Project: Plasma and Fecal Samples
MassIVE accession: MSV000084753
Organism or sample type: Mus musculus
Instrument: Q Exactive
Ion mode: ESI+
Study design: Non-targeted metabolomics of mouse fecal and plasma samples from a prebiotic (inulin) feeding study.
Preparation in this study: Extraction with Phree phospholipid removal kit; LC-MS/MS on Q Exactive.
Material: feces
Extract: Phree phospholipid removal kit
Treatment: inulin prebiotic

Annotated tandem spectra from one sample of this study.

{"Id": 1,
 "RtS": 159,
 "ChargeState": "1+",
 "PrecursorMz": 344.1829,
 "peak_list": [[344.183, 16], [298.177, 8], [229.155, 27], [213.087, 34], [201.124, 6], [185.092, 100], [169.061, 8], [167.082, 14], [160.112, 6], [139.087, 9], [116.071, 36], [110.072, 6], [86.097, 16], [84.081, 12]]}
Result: Ion C15H26N3O6+, likely [M+H]+ of C15H25N3O6; structure open.
Assigned peaks: 84.081 = C5H10N+; 86.097 = C5H12N+; 110.072 = C5H8N3+; 116.071 = C5H10NO2+; 139.087 = C7H11N2O+; 160.112 = C11H14N+ loss of C4H12N2O6; 167.082 = C8H11N2O2+ loss of C7H15NO4; 169.061 = C7H9N2O3+ loss of C8H17NO3; 185.092 = C8H13N2O3+ loss of C7H13NO3; 201.124 = C9H17N2O3+ loss of C6H9NO3; 213.087 = C9H13N2O4+ loss of C6H13NO2; 229.155 = C11H21N2O3+ loss of C4H5NO3; 298.177 = C14H24N3O4+ loss of CH2O2; 344.183 = precursor

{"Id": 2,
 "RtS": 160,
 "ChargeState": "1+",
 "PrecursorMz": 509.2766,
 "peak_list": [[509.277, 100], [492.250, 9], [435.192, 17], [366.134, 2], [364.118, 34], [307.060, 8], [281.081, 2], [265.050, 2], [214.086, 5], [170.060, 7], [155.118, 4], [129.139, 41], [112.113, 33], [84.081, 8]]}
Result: Ion C28H37N4O5+, likely [M+H]+ of C28H36N4O5; structure open.
Assigned peaks: 84.081 = C5H10N+; 112.113 = C7H14N+; 129.139 = C7H17N2+; 155.118 = C8H15N2O+; 170.060 = C11H8NO+; 214.086 = C13H12NO2+; 265.050 = C16H9O4+; 281.081 = C17H13O4+; 307.060 = C18H11O5+; 364.118 = C21H18NO5+ loss of C7H19N3; 366.134 = C21H20NO5+ loss of C7H17N3; 435.192 = C25H27N2O5+ loss of C3H10N2; 492.250 = C28H34N3O5+ loss of NH3; 509.277 = precursor

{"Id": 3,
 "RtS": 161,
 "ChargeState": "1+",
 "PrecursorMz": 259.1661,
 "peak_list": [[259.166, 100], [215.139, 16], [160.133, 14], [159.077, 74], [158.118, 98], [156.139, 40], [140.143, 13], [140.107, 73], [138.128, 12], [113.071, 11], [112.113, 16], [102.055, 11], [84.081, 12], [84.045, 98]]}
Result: Ion C12H23N2O4+, likely [M+H]+ of C12H22N2O4; structure open. Likely class: Carboxylic acids and derivatives.
Assigned peaks: 84.045 = C4H6NO+ loss of C8H17NO3; 84.081 = C5H10N+ loss of C7H13NO4; 102.055 = C4H8NO2+ loss of C8H15NO2; 112.113 = C7H14N+ loss of C5H9NO4; 113.071 = C5H9N2O+ loss of C7H14O3; 138.128 = C9H16N+ loss of C3H7NO4; 140.107 = C8H14NO+ loss of C4H9NO3; 140.143 = C9H18N+ loss of C3H5NO4; 156.139 = C9H18NO+ loss of C3H5NO3; 158.118 = C8H16NO2+ loss of C4H7NO2; 159.077 = C6H11N2O3+ loss of C6H12O; 160.133 = C8H18NO2+ loss of C4H5NO2; 215.139 = C10H19N2O3+ loss of C2H4O; 259.166 = precursor

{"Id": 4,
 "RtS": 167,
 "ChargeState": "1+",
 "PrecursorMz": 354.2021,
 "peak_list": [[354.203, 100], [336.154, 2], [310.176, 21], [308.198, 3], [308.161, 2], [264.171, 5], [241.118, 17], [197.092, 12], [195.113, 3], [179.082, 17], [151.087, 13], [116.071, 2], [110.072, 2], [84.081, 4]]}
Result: Ion formula probably C17H28N3O5+.
Assigned peaks: 84.081 = C5H10N+; 110.072 = C5H8N3+; 116.071 = C5H10NO2+; 151.087 = C8H11N2O+; 179.082 = C9H11N2O2+ loss of C8H17NO3; 195.113 = C10H15N2O2+ loss of C7H13NO3; 197.092 = C9H13N2O3+ loss of C8H15NO2; 241.118 = C11H17N2O4+ loss of C6H11NO; 264.171 = C14H22N3O2+ loss of C3H6O3; 308.161 = C15H22N3O4+ loss of C2H6O; 308.198 = C16H26N3O3+ loss of CH2O2; 310.176 = C15H24N3O4+ loss of C2H4O; 354.203 = precursor

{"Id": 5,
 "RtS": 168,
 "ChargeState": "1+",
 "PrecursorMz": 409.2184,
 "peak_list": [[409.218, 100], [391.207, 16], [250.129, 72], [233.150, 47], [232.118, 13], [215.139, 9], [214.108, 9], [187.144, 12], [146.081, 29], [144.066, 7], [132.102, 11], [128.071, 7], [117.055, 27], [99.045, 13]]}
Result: Ion C17H33N2O9+, likely [M+H]+ of C17H32N2O9; structure open.
Assigned peaks: 99.045 = C5H7O2+; 117.055 = C5H9O3+; 128.071 = C6H10NO2+; 132.102 = C6H14NO2+; 144.066 = C6H10NO3+; 146.081 = C6H12NO3+; 187.144 = C9H19N2O2+; 214.108 = C10H16NO4+ loss of C7H17NO5; 215.139 = C10H19N2O3+ loss of C7H14O6; 232.118 = C10H18NO5+ loss of C7H15NO4; 233.150 = C10H21N2O4+ loss of C7H12O5; 250.129 = C10H20NO6+ loss of C7H13NO3; 391.207 = C17H31N2O8+ loss of H2O; 409.218 = precursor

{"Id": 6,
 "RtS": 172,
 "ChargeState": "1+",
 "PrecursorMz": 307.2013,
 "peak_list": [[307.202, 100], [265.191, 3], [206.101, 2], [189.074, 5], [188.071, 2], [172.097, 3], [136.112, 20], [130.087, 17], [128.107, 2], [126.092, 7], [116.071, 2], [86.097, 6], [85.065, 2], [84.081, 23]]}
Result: Ion C17H27N2O3+, likely [M+H]+ of C17H26N2O3; structure open.
Ranked candidates for C17H26N2O3 [M+H]+: CC(=O)NC(CCCCNCCCc1ccccc1)C(=O)O (in silico) (19%); something else (81%)
Assigned peaks: 84.081 = C5H10N+; 85.065 = C5H9O+; 86.097 = C5H12N+; 116.071 = C5H10NO2+ loss of C12H17NO; 126.092 = C7H12NO+ loss of C10H15NO2; 128.107 = C7H14NO+ loss of C10H13NO2; 130.087 = C6H12NO2+ loss of C11H15NO; 136.112 = C9H14N+ loss of C8H13NO3; 172.097 = C8H14NO3+ loss of C9H13N; 265.191 = C15H25N2O2+ loss of C2H2O; 307.202 = precursor

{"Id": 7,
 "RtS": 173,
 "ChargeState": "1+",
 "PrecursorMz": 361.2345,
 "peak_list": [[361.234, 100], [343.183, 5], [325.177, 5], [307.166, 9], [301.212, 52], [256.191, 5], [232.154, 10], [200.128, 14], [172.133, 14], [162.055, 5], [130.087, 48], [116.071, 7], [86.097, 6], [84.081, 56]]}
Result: Ion C17H33N2O6+, likely [M+H]+ of C17H32N2O6; structure open. Likely class: Carboxylic acids and derivatives.
Assigned peaks: 84.081 = C5H10N+; 86.097 = C5H12N+; 116.071 = C5H10NO2+; 130.087 = C6H12NO2+; 162.055 = C9H8NO2+ loss of C8H25NO4; 172.133 = C9H18NO2+ loss of C8H15NO4; 200.128 = C10H18NO3+ loss of C7H15NO3; 232.154 = C11H22NO4+ loss of C6H11NO2; 256.191 = C14H26NO3+ loss of C3H7NO3; 301.212 = C15H29N2O4+ loss of C2H4O2; 361.234 = precursor

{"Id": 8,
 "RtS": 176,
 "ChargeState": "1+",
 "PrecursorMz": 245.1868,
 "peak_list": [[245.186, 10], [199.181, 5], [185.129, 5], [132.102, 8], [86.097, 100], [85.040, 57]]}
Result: Ion C12H25N2O3+, likely [M+H]+ of C12H24N2O3; structure open. Likely class: Carboxylic acids and derivatives.
Ranked candidates for C12H24N2O3 [M+H]+: H-Leu-Ile-OH, CCC(C)C(NC(=O)C(N)CC(C)C)C(=O)O (8%); Leucylleucine, CC(C)CC(N)C(=O)NC(CC(C)C)C(=O)O (5%); something else (87%)
Assigned peaks: 85.040 = C3H5N2O+ loss of C9H20O2; 86.097 = C5H12N+ loss of C7H13NO3; 132.102 = C6H14NO2+ loss of C6H11NO; 185.129 = C9H17N2O2+ loss of C3H8O; 199.181 = C11H23N2O+ loss of CH2O2; 245.186 = precursor

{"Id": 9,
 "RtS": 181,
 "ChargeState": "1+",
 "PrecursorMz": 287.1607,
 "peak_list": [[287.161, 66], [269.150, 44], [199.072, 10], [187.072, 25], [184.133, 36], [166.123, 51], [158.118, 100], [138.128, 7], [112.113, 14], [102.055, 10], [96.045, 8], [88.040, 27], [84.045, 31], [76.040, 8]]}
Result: The ion is C13H23N2O5+. Likely class: Carboxylic acids and derivatives.
Assigned peaks: 76.040 = C2H6NO2+; 84.045 = C4H6NO+; 88.040 = C3H6NO2+ loss of C10H17NO3; 96.045 = C5H6NO+ loss of C8H17NO4; 102.055 = C4H8NO2+ loss of C9H15NO3; 112.113 = C7H14N+ loss of C6H9NO5; 138.128 = C9H16N+ loss of C4H7NO5; 158.118 = C8H16NO2+ loss of C5H7NO3; 166.123 = C10H16NO+ loss of C3H7NO4; 184.133 = C10H18NO2+ loss of C3H5NO3; 187.072 = C7H11N2O4+ loss of C6H12O; 199.072 = C8H11N2O4+ loss of C5H12O; 269.150 = C13H21N2O4+ loss of H2O; 287.161 = precursor

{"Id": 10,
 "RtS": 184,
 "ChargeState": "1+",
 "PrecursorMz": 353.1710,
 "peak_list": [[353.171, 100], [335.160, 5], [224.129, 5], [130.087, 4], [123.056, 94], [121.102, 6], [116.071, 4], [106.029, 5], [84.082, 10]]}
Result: Ion formula probably C17H25N2O6+. This ion alone may not settle the call.
Assigned peaks: 84.082 = C5H10N+; 106.029 = C6H4NO+; 116.071 = C5H10NO2+; 121.102 = C9H13+; 123.056 = C6H7N2O+; 130.087 = C6H12NO2+; 224.129 = C12H18NO3+ loss of C5H7NO3; 335.160 = C17H23N2O5+ loss of H2O; 353.171 = precursor

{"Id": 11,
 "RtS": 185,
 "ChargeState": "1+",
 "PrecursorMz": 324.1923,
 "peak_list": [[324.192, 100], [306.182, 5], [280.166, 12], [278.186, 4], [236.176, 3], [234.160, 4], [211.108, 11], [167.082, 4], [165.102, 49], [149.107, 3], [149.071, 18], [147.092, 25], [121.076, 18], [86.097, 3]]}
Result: Ion C16H26N3O4+, likely [M+H]+ of C16H25N3O4; structure open. Likely class: Carboxylic acids and derivatives.
Assigned peaks: 86.097 = C5H12N+; 121.076 = C7H9N2+; 147.092 = C9H11N2+ loss of C7H15NO4; 149.071 = C8H9N2O+ loss of C8H17NO3; 149.107 = C9H13N2+ loss of C7H13NO4; 165.102 = C9H13N2O+ loss of C7H13NO3; 167.082 = C8H11N2O2+ loss of C8H15NO2; 211.108 = C10H15N2O3+ loss of C6H11NO; 234.160 = C13H20N3O+ loss of C3H6O3; 236.176 = C13H22N3O+ loss of C3H4O3; 278.186 = C15H24N3O2+ loss of CH2O2; 280.166 = C14H22N3O3+ loss of C2H4O; 306.182 = C16H24N3O3+ loss of H2O; 324.192 = precursor

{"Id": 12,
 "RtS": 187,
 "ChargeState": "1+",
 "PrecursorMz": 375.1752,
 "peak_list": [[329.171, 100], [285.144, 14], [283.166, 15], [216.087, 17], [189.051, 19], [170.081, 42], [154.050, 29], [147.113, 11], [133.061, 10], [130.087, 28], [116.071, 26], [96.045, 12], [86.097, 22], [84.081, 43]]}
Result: The ion is C16H27N2O8+. Likely class: Carboxylic acids and derivatives.
Assigned peaks: 84.081 = C5H10N+; 86.097 = C5H12N+; 96.045 = C5H6NO+; 116.071 = C5H10NO2+; 130.087 = C6H12NO2+; 133.061 = C4H9N2O3+; 147.113 = C6H15N2O2+; 154.050 = C7H8NO3+; 170.081 = C8H12NO3+; 189.051 = C6H9N2O5+ loss of C10H18O3; 216.087 = C9H14NO5+ loss of C7H13NO3; 283.166 = C14H23N2O4+ loss of C2H4O4; 285.144 = C13H21N2O5+ loss of C3H6O3; 329.171 = C15H25N2O6+ loss of CH2O2
